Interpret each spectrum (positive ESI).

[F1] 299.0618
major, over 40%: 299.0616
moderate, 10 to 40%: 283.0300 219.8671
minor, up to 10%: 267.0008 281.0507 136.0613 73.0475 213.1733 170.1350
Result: No annotation. RT = 70 s

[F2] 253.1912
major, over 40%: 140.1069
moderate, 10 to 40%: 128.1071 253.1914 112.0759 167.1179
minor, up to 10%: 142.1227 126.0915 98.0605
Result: The ion is C14H25N2O2+. (p = 1.00). RT = 39 s

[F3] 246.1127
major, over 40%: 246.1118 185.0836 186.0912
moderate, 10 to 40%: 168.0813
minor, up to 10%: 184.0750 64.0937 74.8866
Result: The ion is C14H16NO3+. (p = 0.99). RT = 55 s

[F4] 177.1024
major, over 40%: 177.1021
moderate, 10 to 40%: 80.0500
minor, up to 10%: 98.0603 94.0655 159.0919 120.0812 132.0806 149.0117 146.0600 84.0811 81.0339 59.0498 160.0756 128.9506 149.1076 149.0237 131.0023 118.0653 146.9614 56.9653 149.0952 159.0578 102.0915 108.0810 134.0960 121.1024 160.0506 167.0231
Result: C10H13N2O+; most likely C10H12N2O as [M+H]+. No structure assigned. Class: Pyridines and derivatives. (p = 0.92). RT = 40 s.
Ranked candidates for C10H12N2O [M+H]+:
  cotinine, CN1C(=O)CCC1c1cccnc1 26%
  N-Formylnornicotine, O=CN1CCCC1c1cccnc1 6%
  not listed 68%

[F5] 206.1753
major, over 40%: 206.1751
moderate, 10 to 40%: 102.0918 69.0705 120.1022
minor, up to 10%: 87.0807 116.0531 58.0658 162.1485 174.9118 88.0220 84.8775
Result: The ion is C10H24NO3+. (p = 0.99). RT = 53 s.
Ranked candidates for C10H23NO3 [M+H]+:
  OCCCCCN(CCO)CCCO (in silico) 10%
  not listed 90%

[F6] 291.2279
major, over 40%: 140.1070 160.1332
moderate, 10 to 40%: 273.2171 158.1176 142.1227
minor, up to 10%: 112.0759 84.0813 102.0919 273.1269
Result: C14H31N2O4+; most likely C14H30N2O4 as [M+H]+. No structure assigned. (p = 0.95). RT = 39 s

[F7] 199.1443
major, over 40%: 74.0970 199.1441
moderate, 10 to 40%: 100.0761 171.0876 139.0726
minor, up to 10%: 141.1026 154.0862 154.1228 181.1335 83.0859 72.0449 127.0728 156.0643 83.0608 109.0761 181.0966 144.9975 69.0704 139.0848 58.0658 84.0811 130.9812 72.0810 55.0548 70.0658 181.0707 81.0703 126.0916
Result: The ion is C10H19N2O2+. (p = 0.95). RT = 49 s

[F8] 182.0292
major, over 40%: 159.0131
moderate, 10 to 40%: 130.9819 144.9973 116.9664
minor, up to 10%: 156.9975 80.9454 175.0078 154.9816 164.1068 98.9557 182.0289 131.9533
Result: Unassigned. RT = 41 s

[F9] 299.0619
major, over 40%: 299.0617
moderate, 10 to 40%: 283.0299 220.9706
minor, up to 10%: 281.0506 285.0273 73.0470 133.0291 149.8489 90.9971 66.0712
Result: Unknown. RT = 49 s

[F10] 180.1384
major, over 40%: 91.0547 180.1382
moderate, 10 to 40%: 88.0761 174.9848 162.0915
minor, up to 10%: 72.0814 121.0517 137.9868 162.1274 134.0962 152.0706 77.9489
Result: The ion is C11H18NO+. Class: Benzene and substituted derivatives. (p = 1.00). RT = 64 s

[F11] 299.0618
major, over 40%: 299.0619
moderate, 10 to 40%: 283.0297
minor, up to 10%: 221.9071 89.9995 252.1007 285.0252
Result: Unknown. RT = 76 s

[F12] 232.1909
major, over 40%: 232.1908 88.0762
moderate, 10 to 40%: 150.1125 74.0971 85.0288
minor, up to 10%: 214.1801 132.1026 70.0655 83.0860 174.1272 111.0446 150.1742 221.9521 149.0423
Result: C12H26NO3+; most likely C12H25NO3 as [M+H]+. No structure assigned. Class: Organonitrogen compounds. (p = 0.91). RT = 74 s.
Ranked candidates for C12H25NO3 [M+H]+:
  2-[cyclohexyl-[2-(2-hydroxyethoxy)ethyl]amino]ethanol, OCCOCCN(CCO)C1CCCCC1 48%
  not listed 52%

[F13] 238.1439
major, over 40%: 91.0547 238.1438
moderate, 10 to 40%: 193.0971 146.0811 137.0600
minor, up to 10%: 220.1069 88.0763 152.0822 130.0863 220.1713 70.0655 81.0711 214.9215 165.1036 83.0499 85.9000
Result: The ion is C13H20NO3+. (p = 0.99). RT = 76 s

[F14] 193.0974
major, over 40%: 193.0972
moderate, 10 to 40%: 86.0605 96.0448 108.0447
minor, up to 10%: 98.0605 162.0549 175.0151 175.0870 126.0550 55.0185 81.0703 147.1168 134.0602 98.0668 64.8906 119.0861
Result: The ion is C10H13N2O2+. (p = 0.96). RT = 59 s

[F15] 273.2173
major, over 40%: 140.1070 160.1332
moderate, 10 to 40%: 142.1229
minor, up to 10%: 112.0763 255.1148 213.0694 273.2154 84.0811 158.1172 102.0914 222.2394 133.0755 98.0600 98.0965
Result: The ion is C14H29N2O3+. (p = 0.97). RT = 40 s

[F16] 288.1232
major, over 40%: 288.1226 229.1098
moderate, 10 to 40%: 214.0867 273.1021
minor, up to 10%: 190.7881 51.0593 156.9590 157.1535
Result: The ion is C16H18NO4+. (p = 1.00). RT = 69 s

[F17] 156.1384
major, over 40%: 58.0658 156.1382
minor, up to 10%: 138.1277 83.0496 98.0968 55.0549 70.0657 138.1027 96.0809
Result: The ion is C9H18NO+. Possibly formed in the source. (p = 1.00). RT = 40 s

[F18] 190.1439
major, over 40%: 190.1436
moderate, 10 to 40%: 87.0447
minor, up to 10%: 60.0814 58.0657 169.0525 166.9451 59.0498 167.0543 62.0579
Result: The ion is C9H20NO3+. (p = 1.00). RT = 51 s

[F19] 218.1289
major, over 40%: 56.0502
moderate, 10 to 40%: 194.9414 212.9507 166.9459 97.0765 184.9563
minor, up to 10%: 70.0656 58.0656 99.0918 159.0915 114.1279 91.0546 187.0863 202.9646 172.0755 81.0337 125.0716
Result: Noramidopyrine, CNc1c(C)n(C)n(-c2ccccc2)c1=O; C12H15N3O, [M+H]+. No standard was run. (p = 0.90). RT = 83 s.
Ranked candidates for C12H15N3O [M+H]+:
  Noramidopyrine, CNc1c(C)n(C)n(-c2ccccc2)c1=O 90%
  not listed 10%

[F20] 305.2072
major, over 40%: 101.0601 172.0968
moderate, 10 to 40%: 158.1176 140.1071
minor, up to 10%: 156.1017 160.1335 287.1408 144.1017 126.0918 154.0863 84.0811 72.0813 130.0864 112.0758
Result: C14H29N2O5+ fits the precursor and fragments; [M+H]+ of C14H28N2O5. Structure not assigned. RT = 40 s

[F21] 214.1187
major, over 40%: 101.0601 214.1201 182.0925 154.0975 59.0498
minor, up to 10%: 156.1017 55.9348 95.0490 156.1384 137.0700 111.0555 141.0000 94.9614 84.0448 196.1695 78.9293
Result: C9H16N3O3+; most likely C9H15N3O3 as [M+H]+. No structure assigned. (p = 0.96). RT = 55 s

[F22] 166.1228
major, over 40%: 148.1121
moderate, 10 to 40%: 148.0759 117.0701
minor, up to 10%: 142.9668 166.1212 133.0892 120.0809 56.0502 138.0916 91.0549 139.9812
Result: The ion is C10H16NO+. (p = 1.00). RT = 84 s

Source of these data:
Source given for the study: environmental samples
Instrument: Q Exactive HF
Preparation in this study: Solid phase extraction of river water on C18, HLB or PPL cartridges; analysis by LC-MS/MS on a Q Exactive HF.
Run details: material: river water dissolved organic matter; extract: PPL solid phase extraction
Study: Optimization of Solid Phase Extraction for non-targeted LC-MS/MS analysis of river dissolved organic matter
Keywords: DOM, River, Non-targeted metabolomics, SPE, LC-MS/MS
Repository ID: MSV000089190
